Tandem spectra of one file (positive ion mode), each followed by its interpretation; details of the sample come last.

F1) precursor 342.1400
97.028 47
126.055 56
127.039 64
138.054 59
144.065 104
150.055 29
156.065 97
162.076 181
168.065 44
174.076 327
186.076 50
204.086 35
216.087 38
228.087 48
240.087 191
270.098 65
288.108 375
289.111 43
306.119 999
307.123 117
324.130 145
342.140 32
Likely formula C12H23NO10 ([M+H]+, ion C12H24NO10+). Retention time: 0.2 min.
Fragment ions: 97.028 = C5H5O2+; 126.055 = C6H8NO2+; 127.039 = C6H7O3+; 138.054 = C7H8NO2+; 144.065 = C6H10NO3+ (C6H14O7 lost); 156.065 = C7H10NO3+ (C5H14O7 lost); 162.076 = C6H12NO4+ (C6H12O6 lost); 168.065 = C8H10NO3+ (C4H14O7 lost); 174.076 = C7H12NO4+ (C5H12O6 lost); 186.076 = C8H12NO4+ (C4H12O6 lost); 228.087 = C10H14NO5+ (C2H10O5 lost); 240.087 = C11H14NO5+ (CH10O5 lost); 270.098 = C12H16NO6+ (H8O4 lost); 288.108 = C12H18NO7+ (3 H2O lost); 306.119 = C12H20NO8+ (2 H2O lost); 324.130 = C12H22NO9+ (H2O lost); 342.140 = C12H24NO10+ (precursor)

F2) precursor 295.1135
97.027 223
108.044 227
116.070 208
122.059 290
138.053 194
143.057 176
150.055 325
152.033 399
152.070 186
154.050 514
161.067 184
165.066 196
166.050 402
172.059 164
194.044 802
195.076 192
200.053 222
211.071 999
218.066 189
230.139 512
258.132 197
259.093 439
Likely formula C10H18N2O8 ([M+H]+, ion C10H19N2O8+). Retention time: 0.3 min.
Fragment ions: 97.027 = C5H5O2+ (C5H14N2O6 lost); 108.044 = C6H6NO+ (C4H13NO7 lost); 116.070 = C5H10NO2+ (C5H9NO6 lost); 122.059 = C7H8NO+ (C3H11NO7 lost); 150.055 = C8H8NO2+ (C2H11NO6 lost); 152.033 = C7H6NO3+ (C3H13NO5 lost); 152.070 = C8H10NO2+ (C2H9NO6 lost); 154.050 = C7H8NO3+ (C3H11NO5 lost); 165.066 = C8H9N2O2+ (C2H10O6 lost); 166.050 = C8H8NO3+ (C2H11NO5 lost); 172.059 = C7H10NO4+ (C3H9NO4 lost); 194.044 = C9H8NO4+ (CH11NO4 lost); 195.076 = C9H11N2O3+ (CH8O5 lost); 211.071 = C9H11N2O4+ (CH8O4 lost); 218.066 = C8H12NO6+ (C2H7NO2 lost)
Possible structures for C10H18N2O8 [M+H]+ (probability): NC(=O)CC(NC(C=O)C(O)C(O)C(O)CO)C(=O)O (in silico), p=15%; Fructose-asparagine, NC(=O)CC(NCC(=O)C(O)C(O)C(O)CO)C(=O)O, p=12%; NC(=O)CC(NCC1(O)OCC(O)C(O)C1O)C(=O)O, p=5%; something else, p=68%

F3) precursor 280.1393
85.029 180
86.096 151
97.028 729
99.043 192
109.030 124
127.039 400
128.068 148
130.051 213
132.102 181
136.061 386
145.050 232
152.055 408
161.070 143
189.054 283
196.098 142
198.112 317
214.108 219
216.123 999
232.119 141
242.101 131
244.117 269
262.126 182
The ion is C11H22NO7+. Retention time: 0.4 min.
Fragment ions: 85.029 = C4H5O2+ (C7H17NO5 lost); 86.096 = C5H12N+ (C6H10O7 lost); 97.028 = C5H5O2+ (C6H17NO5 lost); 99.043 = C5H7O2+ (C6H15NO5 lost); 127.039 = C6H7O3+ (C5H15NO4 lost); 132.102 = C6H14NO2+ (C5H8O5 lost); 145.050 = C6H9O4+ (C5H13NO3 lost); 152.055 = C4H10NO5+ (C7H12O2 lost); 198.112 = C10H16NO3+ (CH6O4 lost); 216.123 = C10H18NO4+ (CH2O2 + H2O lost); 244.117 = C11H18NO5+ (2 H2O lost)
Possible structures for C11H21NO7 [M+H]+ (probability): N-(1-deoxy-fructopyranos-1-yl)-valine betaine, CC(C)C(NCC1(O)OCC(O)C(O)C1O)C(=O)O, p=7%; CC(C)C(NCC(=O)C(O)C(O)C(O)CO)C(=O)O, p=6%; something else, p=87%

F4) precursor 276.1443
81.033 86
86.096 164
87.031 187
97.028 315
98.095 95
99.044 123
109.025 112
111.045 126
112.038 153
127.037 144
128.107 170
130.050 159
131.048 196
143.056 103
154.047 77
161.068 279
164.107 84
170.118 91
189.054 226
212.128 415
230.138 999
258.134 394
The ion is C12H22NO6+. Class: Carboxylic acids and derivatives. Retention time: 0.4 min.
Fragment ions: 81.033 = C5H5O+ (C7H17NO5 lost); 86.096 = C5H12N+ (C7H10O6 lost); 97.028 = C5H5O2+ (C7H17NO4 lost); 99.044 = C5H7O2+ (C7H15NO4 lost); 128.107 = C7H14NO+ (C5H8O5 lost); 130.050 = C5H8NO3+ (C7H14O3 lost); 131.048 = C9H7O+ (C3H15NO5 lost); 164.107 = C10H14NO+ (C2H8O5 lost); 212.128 = C11H18NO3+ (CH2O2 + H2O lost); 230.138 = C11H20NO4+ (CH2O2 lost); 258.134 = C12H20NO5+ (H2O lost)

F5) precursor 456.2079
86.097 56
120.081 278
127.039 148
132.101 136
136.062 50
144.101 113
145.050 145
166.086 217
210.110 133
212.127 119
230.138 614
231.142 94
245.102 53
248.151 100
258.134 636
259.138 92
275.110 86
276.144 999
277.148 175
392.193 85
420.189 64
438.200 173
Likely formula C18H33NO12 ([M+H]+, ion C18H34NO12+). Retention time: 0.4 min.
Fragment ions: 86.097 = C5H12N+; 120.081 = C8H10N+; 127.039 = C6H7O3+; 132.101 = C6H14NO2+; 144.101 = C7H14NO2+; 145.050 = C6H9O4+; 166.086 = C9H12NO2+; 212.127 = C11H18NO3+; 230.138 = C11H20NO4+; 245.102 = C11H17O6+; 258.134 = C12H20NO5+ (C6H14O7 lost); 276.144 = C12H22NO6+ (C6H12O6 lost)
Possible structures for C18H33NO12 [M+H]+ (probability): CC(C)CC(NCC1(O)OCC(O)C(OC2OC(CO)C(O)C(O)C2O)C1O)C(=O)O, p=23%; CC(C)CC(NCC1(O)OC(CO)C(OC2OC(CO)C(O)C(O)C2O)C1O)C(=O)O, p=13%; something else, p=64%

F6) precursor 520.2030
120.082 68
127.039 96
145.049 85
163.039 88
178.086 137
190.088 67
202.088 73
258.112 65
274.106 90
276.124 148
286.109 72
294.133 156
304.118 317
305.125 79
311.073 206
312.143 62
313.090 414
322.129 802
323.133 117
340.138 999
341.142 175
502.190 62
Likely formula C22H33NO13 ([M+H]+, ion C22H34NO13+). Retention time: 0.4 min.
Fragment ions: 127.039 = C6H7O3+; 145.049 = C6H9O4+; 163.039 = C9H7O3+; 178.086 = C10H12NO2+; 258.112 = C15H16NO3+; 274.106 = C15H16NO4+; 294.133 = C15H20NO5+; 312.143 = C15H22NO6+; 313.090 = C14H17O8+; 322.129 = C16H20NO6+ (C6H14O7 lost); 340.138 = C16H22NO7+ (C6H12O6 lost); 502.190 = C22H32NO12+ (H2O lost)

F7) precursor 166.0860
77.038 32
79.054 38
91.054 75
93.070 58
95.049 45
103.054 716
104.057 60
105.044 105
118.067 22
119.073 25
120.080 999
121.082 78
[M+H]+, C9H11NO2, NC(Cc1ccccc1)C(=O)O, Phenylalanine [level 2] Co-elutes with F5, which gives this ion as a fragment: possibly formed in the source. Retention time: 0.5 min.
Fragment ions: 79.054 = C6H7+ (C3H5NO2 lost); 91.054 = C7H7+ benzyl/tropylium; 93.070 = C7H9+ (C2H3NO2 lost); 95.049 = C6H7O+ (C3H5NO lost); 103.054 = C8H7+ (CH5NO2 lost); 120.080 = C8H10N+ phenylalanine immonium

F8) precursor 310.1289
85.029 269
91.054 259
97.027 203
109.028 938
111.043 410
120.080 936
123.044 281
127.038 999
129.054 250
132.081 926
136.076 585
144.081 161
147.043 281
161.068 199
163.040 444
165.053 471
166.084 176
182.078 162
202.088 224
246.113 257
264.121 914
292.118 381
The ion is C15H20NO6+. Retention time: 0.5 min.
Fragment ions: 85.029 = C4H5O2+; 91.054 = C7H7+; 97.027 = C5H5O2+; 109.028 = C6H5O2+; 111.043 = C6H7O2+ (C9H13NO4 lost); 120.080 = C8H10N+ (C7H10O6 lost); 123.044 = C7H7O2+ (C8H13NO4 lost); 127.038 = C6H7O3+ (C9H13NO3 lost); 129.054 = C6H9O3+ (C9H11NO3 lost); 132.081 = C9H10N+ (C6H10O6 lost); 136.076 = C8H10NO+ (C7H10O5 lost); 144.081 = C10H10N+ (C5H10O6 lost); 147.043 = C9H7O2+ (C6H13NO4 lost); 165.053 = C9H9O3+ (C6H11NO3 lost); 246.113 = C14H16NO3+ (CH2O2 + H2O lost); 264.121 = C14H18NO4+ (CH2O2 lost); 292.118 = C15H18NO5+ (H2O lost)
Possible structures for C15H21NO7 [M+H-H2O]+ (probability): O=CC(NC(Cc1ccccc1)C(=O)O)C(O)C(O)C(O)CO, p=14%; something else, p=86%

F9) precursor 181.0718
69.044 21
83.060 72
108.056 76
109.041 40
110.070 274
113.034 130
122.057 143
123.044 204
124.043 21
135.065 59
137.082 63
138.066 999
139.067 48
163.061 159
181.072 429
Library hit: Theobromine; C7H8N4O2; [M+H]+; Cn1cnc2c1c(=O)[nH]c(=O)n2C. Regioisomers cannot be ruled out by MS2. Retention time: 0.5 min.
Fragment ions: 69.044 = C3H5N2+ (C4H4N2O2 lost); 83.060 = C4H7N2+ (C3H2N2O2 lost); 108.056 = C5H6N3+ (C2H3NO2 lost); 110.070 = C5H8N3+ (C2HNO2 lost); 113.034 = C4H5N2O2+ (C3H4N2 lost); 135.065 = C6H7N4+ (CH2O2 lost); 137.082 = C6H9N4+ (CO2 lost); 138.066 = C6H8N3O+ (HNCO lost); 163.061 = C7H7N4O+ (H2O lost); 181.072 = C7H9N4O2+ (precursor)

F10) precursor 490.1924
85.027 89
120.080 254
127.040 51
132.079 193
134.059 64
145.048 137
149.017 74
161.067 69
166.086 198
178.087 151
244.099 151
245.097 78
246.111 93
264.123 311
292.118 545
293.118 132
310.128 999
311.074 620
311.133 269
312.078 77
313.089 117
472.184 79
Likely formula C21H31NO12 ([M+H]+, ion C21H32NO12+). Retention time: 0.5 min.
Fragment ions: 120.080 = C8H10N+; 134.059 = C8H8NO+; 166.086 = C9H12NO2+; 178.087 = C10H12NO2+; 246.111 = C14H16NO3+; 264.123 = C14H18NO4+; 292.118 = C15H18NO5+ (C6H14O7 lost); 310.128 = C15H20NO6+ (C6H12O6 lost); 311.074 = C14H15O8+ (C7H17NO4 lost)
Possible structures for C21H31NO12 [M+H]+ (probability): O=C(O)C(Cc1ccccc1)NCC1(O)OCC(O)C(OC2OC(CO)C(O)C(O)C2O)C1O, p=24%; O=C(O)C(Cc1ccccc1)NCC1(O)OC(CO)C(OC2OC(CO)C(O)C(O)C2O)C1O (in silico), p=6%; something else, p=70%

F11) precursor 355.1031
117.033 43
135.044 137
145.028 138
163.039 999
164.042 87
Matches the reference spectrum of Chlorogenic Acid. Formula C16H18O9, ion [M+H]+, structure O=C(C=Cc1ccc(O)c(O)c1)OC1CC(O)(C(=O)O)CC(O)C1O. Could also be Cryptochlorogenic acid (O=C(C=Cc1ccc(O)c(O)c1)OC1C(O)CC(O)(C(=O)O)CC1O). Retention time: 0.6 min.
Fragment ions: 117.033 = C8H5O+; 135.044 = C8H7O2+; 145.028 = C9H5O2+; 163.039 = C9H7O3+ (C7H12O6 lost)

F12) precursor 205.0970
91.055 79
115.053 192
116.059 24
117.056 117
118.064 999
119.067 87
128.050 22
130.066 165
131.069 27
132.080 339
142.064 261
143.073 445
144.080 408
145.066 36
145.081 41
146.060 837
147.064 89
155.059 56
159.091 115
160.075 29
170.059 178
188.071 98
[M+H]+, C11H12N2O2, NC(Cc1c[nH]c2ccccc12)C(=O)O, Tryptophan [level 2]. Retention time: 0.8 min.
Fragment ions: 91.055 = C7H7+ (C4H6N2O2 lost); 115.053 = C9H7+ (C2H6N2O2 lost); 117.056 = C8H7N+•; 118.064 = C8H8N+ (C3H5NO2 lost); 130.066 = C9H8N+ indolylmethyl (quinolinium); 132.080 = C9H10N+ (C2H3NO2 lost); 142.064 = C10H8N+ (CH5NO2 lost); 143.073 = C10H9N+•; 144.080 = C10H10N+ (CH3NO2 lost); 146.060 = C9H8NO+ (C2H5NO lost); 159.091 = C10H11N2+ tryptophan immonium; 170.059 = C11H8NO+ (H2O + NH3 lost)

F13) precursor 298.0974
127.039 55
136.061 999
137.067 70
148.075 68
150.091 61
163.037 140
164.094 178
Likely formula C11H15N5O3S ([M+H]+, ion C11H16N5O3S+). Retention time: 0.9 min.
Fragment ions: 127.039 = C6H7O3+ (C5H9N5S lost); 136.061 = C5H6N5+ (C6H10O3S lost); 148.075 = C9H10NO+ (C2H6N4O2S lost); 150.091 = C9H12NO+ (C2H4N4O2S lost); 163.037 = C7H5N3O2+•; 164.094 = C9H12N2O+•
Possible structures for C11H15N5O3S [M+H]+ (probability): 5'-methylthioadenosine, CSCC1OC(n2cnc3c(N)ncnc32)C(O)C1O, p=26%; CC1(n2cnc3c(N)ncnc32)OC(CO)C(O)C1S, p=3%; something else, p=71%

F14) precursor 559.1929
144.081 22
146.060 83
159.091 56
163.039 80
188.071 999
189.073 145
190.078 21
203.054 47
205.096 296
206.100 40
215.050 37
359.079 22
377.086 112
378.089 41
No annotation. Retention time: 0.9 min.

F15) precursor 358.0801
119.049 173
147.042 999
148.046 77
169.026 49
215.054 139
No annotation. Retention time: 1.3 min.

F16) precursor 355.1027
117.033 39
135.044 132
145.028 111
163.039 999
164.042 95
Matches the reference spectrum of Chlorogenic Acid. Formula C16H18O9, ion [M+H]+, structure O=C(C=Cc1ccc(O)c(O)c1)OC1CC(O)(C(=O)O)CC(O)C1O. The spectrum does not separate it from Cryptochlorogenic acid (O=C(C=Cc1ccc(O)c(O)c1)OC1C(O)CC(O)(C(=O)O)CC1O). Retention time: 2.1 min.
Fragment ions: 117.033 = C8H5O+; 135.044 = C8H7O2+; 145.028 = C9H5O2+; 163.039 = C9H7O3+ (C7H12O6 lost)

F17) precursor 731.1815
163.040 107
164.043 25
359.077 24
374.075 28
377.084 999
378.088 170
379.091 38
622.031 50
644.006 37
The ion is C32H36NaO18+. Retention time: 2.1 min.
Fragment ions: 163.040 = C9H7O3+

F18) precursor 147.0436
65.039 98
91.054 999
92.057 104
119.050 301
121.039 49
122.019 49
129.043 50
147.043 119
The ion is C9H7O2+. Retention time: 3.1 min.
Fragment ions: 65.039 = C5H5+ (C4H2O2 lost); 91.054 = C7H7+ (C2O2 lost); 147.043 = C9H7O2+ (precursor)

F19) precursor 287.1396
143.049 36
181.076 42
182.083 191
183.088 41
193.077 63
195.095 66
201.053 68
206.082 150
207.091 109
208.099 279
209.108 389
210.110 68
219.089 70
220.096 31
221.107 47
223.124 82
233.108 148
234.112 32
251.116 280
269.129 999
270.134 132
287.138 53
Likely formula C16H18N2O3 ([M+H]+, ion C16H19N2O3+). Class: Harmala alkaloids. Retention time: 3.1 min.
Fragment ions: 181.076 = C12H9N2+ (C4H10O3 lost); 182.083 = C12H10N2+•; 201.053 = C12H9O3+ (C4H10N2 lost); 207.091 = C14H11N2+ (C2H8O3 lost); 208.099 = C14H12N2+•; 221.107 = C15H13N2+ (CH6O3 lost); 233.108 = C16H13N2+ (3 H2O lost); 269.129 = C16H17N2O2+ (H2O lost); 287.138 = C16H19N2O3+ (precursor)
Possible structures for C16H18N2O3 [M+H]+ (probability): 5-(9H-pyrido[3,4-b]indol-1-yl)pentane-1,2,5-triol, OCC(O)CCC(O)c1nccc2c1[nH]c1ccccc12 (in silico), p=7%; CC(C(O)CO)C(O)c1nccc2c1[nH]c1ccccc12 (in silico), p=5%; OCC(O)C(O)CCc1nccc2c1[nH]c1ccccc12 (in silico), p=3%; something else, p=85%

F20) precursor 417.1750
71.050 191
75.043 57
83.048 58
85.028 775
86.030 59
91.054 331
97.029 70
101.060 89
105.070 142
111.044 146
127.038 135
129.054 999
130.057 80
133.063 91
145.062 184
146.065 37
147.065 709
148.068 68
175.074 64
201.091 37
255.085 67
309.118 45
Likely formula C19H28O10 ([M+H]+, ion C19H29O10+). Retention time: 3.2 min.
Fragment ions: 71.050 = C4H7O+; 83.048 = C5H7O+; 85.028 = C4H5O2+; 91.054 = C7H7+; 97.029 = C5H5O2+; 101.060 = C5H9O2+; 105.070 = C8H9+; 111.044 = C6H7O2+; 127.038 = C6H7O3+; 129.054 = C6H9O3+; 147.065 = C6H11O4+; 255.085 = C12H15O6+ (C7H14O4 lost); 309.118 = C12H21O9+ (C7H8O lost)

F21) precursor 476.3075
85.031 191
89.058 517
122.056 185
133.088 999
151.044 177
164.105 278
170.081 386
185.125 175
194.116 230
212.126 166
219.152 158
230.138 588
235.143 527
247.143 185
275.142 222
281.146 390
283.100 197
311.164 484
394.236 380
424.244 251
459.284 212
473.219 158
Unknown. Retention time: 3.6 min.

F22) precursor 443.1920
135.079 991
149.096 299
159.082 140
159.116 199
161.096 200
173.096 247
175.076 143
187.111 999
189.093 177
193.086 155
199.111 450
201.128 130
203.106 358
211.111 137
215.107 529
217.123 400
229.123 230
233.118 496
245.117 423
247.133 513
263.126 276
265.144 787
Likely formula C21H30O10 ([M+H]+, ion C21H31O10+). Retention time: 3.7 min.
Fragment ions: 135.079 = C9H11O+; 149.096 = C10H13O+; 159.116 = C12H15+; 161.096 = C11H13O+; 173.096 = C12H13O+; 187.111 = C13H15O+; 193.086 = C11H13O3+; 199.111 = C14H15O+; 201.128 = C14H17O+; 203.106 = C13H15O2+; 211.111 = C15H15O+; 215.107 = C14H15O2+; 245.117 = C15H17O3+ (C6H14O7 lost); 247.133 = C15H19O3+ (C6H12O7 lost); 263.126 = C15H19O4+ (C6H12O6 lost); 265.144 = C15H21O4+ (C6H10O6 lost)
Possible structures for C21H30O10 [M+H]+ (probability): CC(C=CC1(O)C(C)=CC(=O)CC1(C)COC1OC(CO)C(O)C(O)C1O)=CC(=O)O, p=8%; CC(C=CC1(O)C(COC2OC(CO)C(O)C(O)C2O)=CC(=O)CC1(C)C)=CC(=O)O, p=5%; something else, p=87%

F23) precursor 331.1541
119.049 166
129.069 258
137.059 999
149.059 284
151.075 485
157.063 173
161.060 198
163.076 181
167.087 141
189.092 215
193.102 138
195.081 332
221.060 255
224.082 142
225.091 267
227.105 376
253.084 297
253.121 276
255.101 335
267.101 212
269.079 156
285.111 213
Likely formula C19H22O5 ([M+H]+, ion C19H23O5+). Retention time: 3.8 min.
Fragment ions: 119.049 = C8H7O+; 129.069 = C10H9+; 137.059 = C8H9O2+ (C11H14O3 lost); 149.059 = C9H9O2+ (C10H14O3 lost); 151.075 = C9H11O2+ (C10H12O3 lost); 163.076 = C10H11O2+ (C9H12O3 lost); 193.102 = C15H13+ (C4H10O5 lost); 224.082 = C15H12O2+•; 225.091 = C15H13O2+ (C4H10O3 lost); 253.084 = C16H13O3+ (C3H10O2 lost); 253.121 = C17H17O2+ (C2H6O3 lost); 255.101 = C16H15O3+ (C3H8O2 lost); 267.101 = C17H15O3+ (C2H8O2 lost); 269.079 = C16H13O4+ (C3H10O lost); 285.111 = C17H17O4+ (C2H6O lost)

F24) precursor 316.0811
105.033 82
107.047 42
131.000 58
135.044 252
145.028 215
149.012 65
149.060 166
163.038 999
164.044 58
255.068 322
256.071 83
The ion is C16H14NO6+. Retention time: 4.1 min.
Fragment ions: 105.033 = C7H5O+; 135.044 = C8H7O2+ (C8H7NO4 lost); 145.028 = C9H5O2+ (C7H9NO4 lost); 149.060 = C9H9O2+ (C7H5NO4 lost); 163.038 = C9H7O3+ (C7H7NO3 lost)

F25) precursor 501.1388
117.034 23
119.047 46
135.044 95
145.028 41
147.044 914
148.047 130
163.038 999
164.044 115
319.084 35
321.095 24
Likely formula C25H24O11 ([M+H]+, ion C25H25O11+). Retention time: 4.2 min.
Fragment ions: 135.044 = C8H7O2+; 145.028 = C9H5O2+; 147.044 = C9H7O2+; 163.038 = C9H7O3+
Possible structures for C25H24O11 [M+H]+ (probability): O=C(C=Cc1ccc(O)c(O)c1)OC1CC(O)(C(=O)O)CC(O)C1OC(=O)C=Cc1ccc(O)cc1, p=6%; O=C(C=Cc1cccc(O)c1)OC1CC(O)(C(=O)O)CC(O)C1OC(=O)C=Cc1ccc(O)c(O)c1, p=6%; something else, p=88%

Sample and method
Source given for the study: food metagenome
Acquired on: maXis
Preparation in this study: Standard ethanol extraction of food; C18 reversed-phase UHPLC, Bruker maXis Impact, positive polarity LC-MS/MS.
Study design: Untargeted LC-MS/MS metabolomics of a plate of diverse complex food samples from the Global FoodOmics project. Each run is a different food item extracted with ethanol; no treatment comparison is designed.
Sample: method: C18 RP-UHPLC, positive polarity, maXis Impact; material: food; food item: granola bar with chocolate; extract: ethanol
Data set: GFOP - Food - Plate9 complex
MassIVE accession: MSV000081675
